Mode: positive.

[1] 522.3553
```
522.3555; I=100 C26H53NO7P+ precursor
520.6779; I=5
504.3457; I=51 C26H51NO6P+ loss of H2O
445.2717; I=3 C23H42O6P+ loss of C3H11NO
339.2895; I=8 C21H39O3+
258.1099; I=4 C8H21NO6P+
184.0729; I=75 C5H15NO4P+
166.0623; I=2
124.9999; I=7 C2H6O4P+
104.1078; I=23 C5H14NO+
86.0975; I=5 C5H12N+
60.0829; I=2
```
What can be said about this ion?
Level 3: LPC 18:1 | C26H52NO7P | [M+H]+. Eluted at 1.8 min.

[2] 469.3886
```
469.3911; I=100 C28H53O5+ precursor
451.3814; I=13
433.3689; I=91 C28H49O3+ loss of 2 H2O
415.3585; I=84 C28H47O2+ loss of 3 H2O
405.3730; I=6 C27H49O2+ loss of CH2O2 + H2O
397.3460; I=9 C28H45O+ loss of H8O4
391.3578; I=5 C26H47O2+ loss of C2H6O3
379.3372; I=5 C28H43+ loss of H10O5
367.3584; I=15 C24H47O2+
367.1762; I=3
349.3476; I=8 C24H45O+
349.1692; I=6
335.2956; I=3
331.3346; I=6 C24H43+
327.2563; I=4
309.2433; I=6 C19H33O3+
299.2391; I=2
291.2308; I=20
289.2883; I=4 C21H37+
281.2478; I=3
273.2565; I=3
273.2194; I=3
265.2231; I=2
263.2389; I=6
207.1725; I=2
189.1639; I=3
165.1267; I=3
163.1485; I=4 C12H19+
161.1316; I=2
151.1119; I=3
147.1165; I=3
133.1015; I=4 C10H13+
121.0995; I=3
95.0872; I=2
85.0290; I=4 C4H5O2+
81.0719; I=2
```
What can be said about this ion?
Ion C28H53O5+, likely [M+H]+ of C28H52O5; structure open. Eluted at 1.5 min.

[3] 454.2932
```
454.2936; I=100 C21H45NO7P+ precursor
436.2826; I=27 C21H43NO6P+ loss of H2O
393.2397; I=7 C19H38O6P+ loss of C2H7NO
313.2738; I=85 C19H37O3+
282.2784; I=6 C18H36NO+
155.0092; I=2
```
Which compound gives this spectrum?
lysophosphatidylethanolamine; LPE 16:0; C21H44NO7P; [M+H]+. Eluted at 1.7 min.

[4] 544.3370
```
544.3388; I=95 C26H52NNaO7P+ precursor
485.2658; I=100 C23H43NaO7P+ loss of C3H9N
441.2393; I=2
339.2905; I=10 C21H39O3+
146.9814; I=7 C2H5NaO4P+
104.1077; I=15 C5H14NO+
86.0971; I=2
```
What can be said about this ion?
Ion C26H52NNaO7P+, likely [M+Na]+ of C26H52NO7P; structure open. Likely class: Glycerophospholipids. Eluted at 1.8 min.

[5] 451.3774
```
434.3604; I=5
434.1617; I=4
433.3682; I=100 C28H49O3+ loss of H2O
433.3352; I=14
416.3615; I=3
416.3215; I=5
415.3571; I=82 C28H47O2+ loss of 2 H2O
415.3176; I=6
405.3736; I=14 C27H49O2+ loss of CH2O2
397.3453; I=23 C28H45O+ loss of 3 H2O
392.2838; I=5
391.3570; I=6 C26H47O2+ loss of C2H4O2
391.3179; I=4 C25H43O3+ loss of C3H8O
391.2962; I=3
387.3639; I=8 C27H47O+ loss of CH2O2 + H2O
327.2773; I=4
321.2731; I=4
319.2631; I=2
317.2482; I=5
313.2515; I=2
294.1815; I=3
291.2295; I=2
243.2087; I=3
187.1485; I=3
179.1780; I=4
151.1451; I=3
145.1028; I=3
123.1167; I=4 C9H15+
109.1018; I=7 C8H13+
109.0675; I=2
95.0846; I=5 C7H11+
85.0292; I=8 C4H5O2+
83.0841; I=3
81.0698; I=6 C6H9+
57.0760; I=2
```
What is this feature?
Ion formula probably C28H51O4+. This ion alone may not settle the call. Eluted at 1.6 min.

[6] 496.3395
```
496.3405; I=84 C24H51NO7P+ precursor
494.7492; I=8
478.3301; I=75 C24H49NO6P+ loss of H2O
419.2566; I=6 C21H40O6P+ loss of C3H11NO
313.2740; I=18 C19H37O3+
258.1096; I=8 C8H21NO6P+
184.0720; I=100 C5H15NO4P+
166.0618; I=6 C5H13NO3P+
124.9990; I=14 C2H6O4P+
104.1065; I=31 C5H14NO+
86.0966; I=8 C5H12N+
60.0824; I=3
```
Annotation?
LPC 16:0, C24H50NO7P, [M+H]+; lysophosphatidylcholine by its class-specific fragments. Eluted at 1.6 min.

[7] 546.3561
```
546.3555; I=100 C28H53NO7P+ precursor
544.6041; I=1
528.3447; I=11 C28H51NO6P+ loss of H2O
363.2890; I=1
258.1099; I=1
184.0730; I=32 C5H15NO4P+
124.9996; I=1 C2H6O4P+
104.1073; I=7 C5H14NO+
86.0971; I=1
```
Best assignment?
Fragments are those of a lysophosphatidylcholine. Mass fits LPC 20:3, C28H52NO7P, as [M+H]+. Eluted at 1.6 min.

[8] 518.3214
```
518.3224; I=85 C24H50NNaO7P+ precursor
459.2490; I=100 C21H41NaO7P+ loss of C3H9N
415.2227; I=2
313.2740; I=13 C19H37O3+
146.9806; I=8 C2H5NaO4P+
104.1068; I=15 C5H14NO+
86.0962; I=2 C5H12N+
```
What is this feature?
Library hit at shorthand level: LPC 16:0 | C24H50NO7P | [M+Na]+. Belongs to lysophosphatidylcholine. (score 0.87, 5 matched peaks). Eluted at 1.6 min.

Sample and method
Run details: method: QTOF positive mode; run type: pooled QC
Project: Metabolomics Workbench ST000685 - GNPS - Lipidomics analysis for human liver cell lines
